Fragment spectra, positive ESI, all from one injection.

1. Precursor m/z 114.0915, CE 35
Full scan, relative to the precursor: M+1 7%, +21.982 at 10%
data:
  114.0918: 999  # C6H12NO+ precursor
  79.0546: 158  # C6H7+ (loss of H2O + NH3)
  69.0704: 142  # C5H9+ (loss of CH3NO)
  96.0811: 83  # C6H10N+ (loss of H2O)
  55.0545: 60  # C4H7+ (loss of C2H5NO)
  68.0498: 28  # C4H6N+ (loss of C2H6O)
  71.0494: 25  # C4H7O+ (loss of C2H5N)
  72.0809: 25  # C4H10N+ (loss of C2H2O)
  89.8944: 24
  97.0650: 22  # C6H9O+ (loss of NH3)
  109.8577: 19
  79.1150: 18
Interpretation: Ion formula C6H12NO+; adduct and structure open. (p = 1.00). It comes off at 2.6 min.

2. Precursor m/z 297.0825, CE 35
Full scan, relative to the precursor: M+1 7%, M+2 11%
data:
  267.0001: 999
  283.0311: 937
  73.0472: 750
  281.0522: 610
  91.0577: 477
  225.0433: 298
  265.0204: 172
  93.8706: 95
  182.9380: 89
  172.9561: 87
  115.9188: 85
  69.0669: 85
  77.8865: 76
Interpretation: Unassigned. It comes off at 2.6 min.

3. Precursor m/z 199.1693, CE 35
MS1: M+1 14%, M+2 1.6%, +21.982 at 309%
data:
  69.0703: 999  # C5H9+ (loss of C7H14O2)
  111.1174: 309  # C8H15+ (loss of C4H8O2)
  55.0546: 200  # C4H7+ (loss of C8H16O2)
  74.0967: 88
  83.0858: 67  # C6H11+ (loss of C6H12O2)
  57.0701: 48  # C4H9+ (loss of C8H14O2)
  67.0545: 44  # C5H7+ (loss of C7H16O2)
  174.9856: 40
  184.9699: 38
  79.0545: 29
  69.0915: 26
  106.9966: 22
  67.9232: 21
Interpretation: Ion formula C12H23O2+; adduct and structure open. (p = 1.00). It comes off at 2.6 min.

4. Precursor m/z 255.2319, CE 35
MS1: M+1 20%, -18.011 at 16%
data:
  69.0701: 999  # C5H9+ (loss of C11H22O2)
  57.0701: 676  # C4H9+ (loss of C12H22O2)
  55.0545: 589  # C4H7+
  97.1014: 557  # C7H13+ (loss of C9H18O2)
  71.0859: 548  # C5H11+ (loss of C11H20O2)
  83.0858: 509  # C6H11+ (loss of C10H20O2)
  95.0857: 495  # C7H11+ (loss of C9H20O2)
  81.0701: 471  # C6H9+ (loss of C10H22O2)
  107.0859: 407  # C8H11+ (loss of C8H20O2)
  103.0016: 299
  64.9479: 286
  121.1560: 271
  58.0337: 249
Interpretation: Ion formula C16H31O2+; adduct and structure open. (p = 1.00). It comes off at 2.7 min.

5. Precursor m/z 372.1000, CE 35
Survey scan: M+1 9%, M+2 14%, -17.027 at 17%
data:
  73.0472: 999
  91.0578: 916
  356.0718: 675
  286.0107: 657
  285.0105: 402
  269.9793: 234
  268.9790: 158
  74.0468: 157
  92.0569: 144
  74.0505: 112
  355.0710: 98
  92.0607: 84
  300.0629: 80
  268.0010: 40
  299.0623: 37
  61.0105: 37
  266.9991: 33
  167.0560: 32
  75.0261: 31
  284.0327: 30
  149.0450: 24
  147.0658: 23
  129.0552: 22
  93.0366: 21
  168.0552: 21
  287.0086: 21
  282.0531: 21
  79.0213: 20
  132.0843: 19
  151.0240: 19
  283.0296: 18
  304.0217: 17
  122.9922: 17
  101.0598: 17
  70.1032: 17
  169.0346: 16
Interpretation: No annotation. It comes off at 2.7 min.

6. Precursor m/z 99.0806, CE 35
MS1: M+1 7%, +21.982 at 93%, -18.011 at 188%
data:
  81.0703: 999  # C6H9+ (loss of H2O)
  79.0546: 371
  99.0806: 221  # C6H11O+ precursor
  55.0544: 183  # C4H7+ (loss of C2H4O)
  53.0388: 112  # C4H5+ (loss of C2H6O)
  79.1103: 73
  66.8978: 67
  62.9846: 67
  65.0389: 65  # C5H5+ (loss of CH6O)
  57.0338: 55  # C3H5O+ (loss of C3H6)
Interpretation: C6H11O+; most likely C6H10O as [M+H]+. No structure assigned. (p = 0.77). It comes off at 2.7 min.
Possible structures for C6H10O [M+H]+ (probability): Cyclohexanone, O=C1CCCCC1 (21%) | 3-methylcyclopentanone, CC1CCC(=O)C1 (8%) | 4-hexen-3-one, CC=CC(=O)CC (7%) | something else (64%)

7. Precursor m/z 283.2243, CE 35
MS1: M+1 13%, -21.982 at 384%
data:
  283.2250: 999  # C15H32NaO3+ precursor
  69.0702: 184  # C5H9+
  57.0701: 142  # C4H9+
  81.0702: 94  # C6H9+
  67.0544: 87  # C5H7+
  83.0857: 86  # C6H11+
  95.0859: 85  # C7H11+ (loss of C8H21NaO3)
  99.1180: 80  # C7H15+ (loss of C8H17NaO3)
  121.1023: 78  # C9H13+ (loss of C6H19NaO3)
Interpretation: C15H32NaO3+; most likely C15H32O3 as [M+Na]+. No structure assigned. Likely class: Organooxygen compounds. This ion alone may not settle the call. (p = 0.90). It comes off at 2.7 min.

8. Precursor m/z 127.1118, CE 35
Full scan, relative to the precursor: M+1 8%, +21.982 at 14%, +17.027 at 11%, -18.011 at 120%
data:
  109.1017: 999  # C8H13+ (loss of H2O)
  67.0546: 788  # C5H7+ (loss of C3H8O)
  69.0701: 387  # C5H9+ (loss of C3H6O)
  71.0494: 367  # C4H7O+ (loss of C4H8)
  81.0702: 352  # C6H9+ (loss of C2H6O)
  57.0338: 219  # C3H5O+ (loss of C5H10)
  79.0544: 117  # C6H7+ (loss of C2H8O)
  85.0651: 111  # C5H9O+ (loss of C3H6)
Interpretation: C8H15O+; most likely C8H14O as [M+H]+. No structure assigned. (p = 0.92). It comes off at 2.7 min.

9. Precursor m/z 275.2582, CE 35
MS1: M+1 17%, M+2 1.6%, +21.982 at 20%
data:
  59.0495: 999  # C3H7O+
  57.0702: 465  # C4H9+
  71.0859: 387  # C5H11+
  85.1016: 338  # C6H13+ (loss of C10H22O3)
  117.0913: 45  # C6H13O2+ (loss of C10H22O)
  69.0702: 26
  57.0337: 25
  135.1021: 23
  83.0858: 22
  55.0545: 16
  262.7442: 12
  146.1124: 12
  226.0826: 12
  250.2237: 12
  72.9589: 11
  102.0058: 11
Interpretation: C16H35O3+; most likely C16H34O3 as [M+H]+. No structure assigned. (p = 0.99). It comes off at 2.7 min.
Possible structures for C16H34O3 [M+H]+ (probability): 1-(1-decoxypropan-2-yloxy)propan-2-ol, CCCCCCCCCCOCC(C)OCC(C)O (11%) | CC(C)CCCC(C)CCOCC(C)OCC(C)O (in silico) (8%) | something else (81%)

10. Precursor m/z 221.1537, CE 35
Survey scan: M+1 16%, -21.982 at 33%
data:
  57.0702: 999  # C4H9+ (loss of C10H12O2)
  109.1016: 908  # C8H13+ (loss of C6H8O2)
  111.0808: 834  # C7H11O+ (loss of C7H10O)
  193.1592: 826  # C13H21O+ (loss of CO)
  137.0966: 679  # C9H13O+ (loss of C5H8O)
  121.0652: 504  # C8H9O+ (loss of C6H12O)
  165.0916: 503  # C10H13O2+ (loss of C4H8)
  81.0703: 482  # C6H9+ (loss of C8H12O2)
  83.0860: 452  # C6H11+ (loss of C8H10O2)
  175.1485: 450  # C13H19+ (loss of CH2O2)
  153.0913: 438  # C9H13O2+ (loss of C5H8)
  55.0546: 369  # C4H7+ (loss of C10H14O2)
  67.0546: 364  # C5H7+ (loss of C9H14O2)
  107.0860: 362  # C8H11+ (loss of C6H10O2)
  119.0860: 344  # C9H11+ (loss of C5H10O2)
  69.0703: 330  # C5H9+ (loss of C9H12O2)
  133.1016: 306  # C10H13+ (loss of C4H8O2)
  221.1542: 306  # C14H21O2+ precursor
  91.0547: 295  # C7H7+ (loss of C7H14O2)
  79.0546: 254  # C6H7+ (loss of C8H14O2)
  93.0704: 231  # C7H9+ (loss of C7H12O2)
  109.0653: 228  # C7H9O+ (loss of C7H12O)
  95.0859: 223  # C7H11+ (loss of C7H10O2)
  105.0702: 210  # C8H9+ (loss of C6H12O2)
  135.0809: 182  # C9H11O+ (loss of C5H10O)
  121.1016: 165  # C9H13+ (loss of C5H8O2)
  123.1172: 164  # C9H15+ (loss of C5H6O2)
  151.1123: 164  # C10H15O+ (loss of C4H6O)
  83.0496: 151  # C5H7O+ (loss of C9H14O)
  135.1170: 124  # C10H15+ (loss of C4H6O2)
  123.0807: 118  # C8H11O+ (loss of C6H10O)
  147.1169: 115  # C11H15+ (loss of C3H6O2)
  137.0602: 100  # C8H9O2+ (loss of C6H12)
  95.0494: 97  # C6H7O+ (loss of C8H14O)
  134.1095: 94
  203.1435: 91  # C14H19O+ (loss of H2O)
Interpretation: Ion formula C14H21O2+; adduct and structure open. (p = 1.00). It comes off at 2.7 min.

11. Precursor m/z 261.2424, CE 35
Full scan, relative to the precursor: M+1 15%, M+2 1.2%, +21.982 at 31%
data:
  59.0495: 999  # C3H7O+
  57.0702: 329  # C4H9+
  103.0758: 296  # C5H11O2+ (loss of C10H22O)
  71.0859: 252  # C5H11+ (loss of C10H22O3)
  85.1016: 164  # C6H13+ (loss of C9H20O3)
  69.0700: 31
  198.2388: 28
  248.1376: 25
  72.0715: 23
Interpretation: C15H33O3+; most likely C15H32O3 as [M+H]+. No structure assigned. Likely class: Organooxygen compounds. (p = 0.97). It comes off at 2.7 min.
Possible structures for C15H32O3 [M+H]+ (probability): 1-[2-(2-methoxyethoxy)ethoxy]decane, CCCCCCCCCCOCCOCCOC (45%) | something else (55%)

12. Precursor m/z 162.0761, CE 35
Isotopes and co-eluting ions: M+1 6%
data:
  73.0288: 999  # C3H5O2+ (loss of C3H7NO2)
  116.0711: 297  # C5H10NO2+ (loss of CH2O2)
  70.0655: 131  # C4H8N+ (loss of C2H4O4)
  84.9599: 34
  162.0764: 31  # C6H12NO4+ precursor
  72.0446: 24
  118.0417: 18
Interpretation: Ion formula C6H12NO4+; adduct and structure open. (p = 0.99). It comes off at 2.7 min.

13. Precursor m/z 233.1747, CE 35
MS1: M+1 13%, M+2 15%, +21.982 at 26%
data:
  57.0338: 999  # C3H5O+ (loss of C9H20O3)
  59.0495: 450  # C3H7O+ (loss of C9H18O3)
  71.9806: 76
  81.9714: 73
  177.1739: 64
Interpretation: Ion formula C12H25O4+; adduct and structure open. (p = 0.94). It comes off at 2.7 min.
Possible structures (probability): Tetrapropylene glycol, CC(O)COC(C)COC(C)COC(C)CO as [M+H-H2O]+ (5%) | 3-[3-(3-prop-2-enoxypropoxy)propoxy]propan-1-ol, C=CCOCCCOCCCOCCCO as [M+H]+ (5%) | CC=COC(C)COCC(C)OCC(C)O as [M+H]+ (in silico) (3%) | something else (87%)

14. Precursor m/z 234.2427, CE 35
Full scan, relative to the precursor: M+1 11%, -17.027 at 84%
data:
  59.0495: 999  # C3H7O+ (loss of C10H25NO)
  57.0702: 486  # C4H9+ (loss of C9H23NO2)
  71.0859: 381  # C5H11+ (loss of C8H21NO2)
  85.1017: 209  # C6H13+ (loss of C7H19NO2)
  73.0288: 120
  149.9773: 58
  149.9694: 57
  149.9942: 50
  129.0687: 49
  150.0037: 49
  149.8233: 47
Interpretation: C13H32NO2+; most likely C13H28O2 as [M+NH4]+. No structure assigned. Likely class: Organooxygen compounds. (p = 0.91). It comes off at 2.7 min.

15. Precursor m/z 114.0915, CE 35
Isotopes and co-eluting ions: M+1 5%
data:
  114.0918: 999  # C6H12NO+ precursor
  79.0546: 130  # C6H7+ (loss of H2O + NH3)
  69.0702: 101  # C5H9+ (loss of CH3NO)
  96.0811: 67  # C6H10N+ (loss of H2O)
  55.0544: 59  # C4H7+ (loss of C2H5NO)
  67.0545: 34  # C5H7+ (loss of CH5NO)
  55.0181: 25  # C3H3O+ (loss of C3H9N)
Interpretation: Ion formula C6H12NO+; adduct and structure open. (p = 1.00). It comes off at 2.7 min.

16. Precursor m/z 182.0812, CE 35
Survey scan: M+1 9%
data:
  136.0762: 999  # C8H10NO+ (loss of CH2O2)
  91.0547: 706  # C7H7+ (loss of C2H5NO3)
  123.0445: 635  # C7H7O2+ (loss of C2H5NO)
  119.0496: 457  # C8H7O+ (loss of CH5NO2)
  55.9348: 378
  91.9560: 366
  95.0496: 365  # C6H7O+ (loss of C3H5NO2)
  165.0550: 311  # C9H9O3+ (loss of NH3)
  147.0443: 205  # C9H7O2+ (loss of H2O + NH3)
  149.9614: 200
  119.9506: 149
  73.9451: 144
  90.9479: 101
  72.9374: 89
  118.9430: 76
  107.0496: 64  # C7H7O+ (loss of C2H5NO2)
  163.9413: 52
  107.9816: 48
  150.9297: 46
  56.0053: 44
  54.9063: 42
  79.8865: 41
  138.1442: 41
Interpretation: C9H11NO3, [M+H]+: Tyrosine or an isomer (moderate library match). NC(Cc1ccc(O)cc1)C(=O)O. It comes off at 2.7 min.

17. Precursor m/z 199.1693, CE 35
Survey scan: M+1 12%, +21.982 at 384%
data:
  69.0703: 999  # C5H9+ (loss of C7H14O2)
  111.1173: 328  # C8H15+ (loss of C4H8O2)
  55.0546: 217  # C4H7+ (loss of C8H16O2)
  74.0967: 79
  57.0701: 74  # C4H9+ (loss of C8H14O2)
  67.0545: 60  # C5H7+ (loss of C7H16O2)
  83.0859: 58  # C6H11+ (loss of C6H12O2)
  71.0494: 46  # C4H7O+ (loss of C8H16O)
  168.9746: 45
  128.0934: 30
  184.9701: 29
  174.9855: 29
  81.0702: 29
  107.0858: 27
  70.0030: 27
  142.0200: 27
  160.0382: 24
Interpretation: Ion formula C12H23O2+; adduct and structure open. (p = 1.00). It comes off at 2.7 min.

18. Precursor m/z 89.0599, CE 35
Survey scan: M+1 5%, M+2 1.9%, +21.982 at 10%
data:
  61.0288: 999  # C2H5O2+ (loss of C2H4)
  51.0564: 29
  53.9467: 25
Interpretation: Ion formula C4H9O2+; adduct and structure open. (p = 0.99). It comes off at 2.7 min.

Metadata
Organism: Vibrio cholerae
Instrument: Thermo Fusion Orbitrap
Material: bacterial cells
Method: rp pos
Strain: N16961 background
Run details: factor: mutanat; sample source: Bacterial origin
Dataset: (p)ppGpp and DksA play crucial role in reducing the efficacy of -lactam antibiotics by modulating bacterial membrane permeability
